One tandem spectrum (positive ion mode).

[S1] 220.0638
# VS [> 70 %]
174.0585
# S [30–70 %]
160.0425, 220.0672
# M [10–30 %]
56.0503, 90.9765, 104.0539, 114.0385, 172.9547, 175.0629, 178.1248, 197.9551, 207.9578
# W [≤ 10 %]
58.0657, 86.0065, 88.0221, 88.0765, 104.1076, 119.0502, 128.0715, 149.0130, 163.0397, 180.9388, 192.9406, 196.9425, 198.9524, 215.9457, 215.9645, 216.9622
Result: C8H14NO4S+; most likely C8H13NO4S as [M+H]+. No structure assigned. Likely class: Carboxylic acids and derivatives. Confidence 0.93. RT 1.3 min.
Fragment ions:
- 174.0585 C7H12NO2S+ loss of CH2O2
- 160.0425 C6H10NO2S+ loss of C2H4O2
- 128.0715 C6H10NO2+ loss of C2H4O2S
- 119.0502 C8H7O+ loss of H7NO3S
- 104.1076 C5H14NO+ loss of C3O3S
- 104.0539 C4H10NS+ loss of C4H4O4
- 88.0765 C4H10NO+ loss of C4H4O3S
- 86.0065 C3H4NS+ loss of C5H10O4
- 58.0657 C3H8N+ loss of C5H6O4S
- 56.0503 C3H6N+ loss of C5H8O4S

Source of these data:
Sample origin: Mus musculus
Acquired on: Q-Exactive
Study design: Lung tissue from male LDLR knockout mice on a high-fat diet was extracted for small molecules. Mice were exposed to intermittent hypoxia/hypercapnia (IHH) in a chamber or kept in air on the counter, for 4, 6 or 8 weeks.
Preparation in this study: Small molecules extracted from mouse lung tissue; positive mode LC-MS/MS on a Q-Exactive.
Time: 6 weeks
Latitude and longitude as deposited: 32.84 N, 117.26 W
Genotype: LDLR knockout
Medium: high-fat diet
Treatment: air control
Setting: On counter
Method: positive mode LC-MS/MS, Q-Exactive
Material: lung tissue
Title: Mouse Lung Tissue Extract
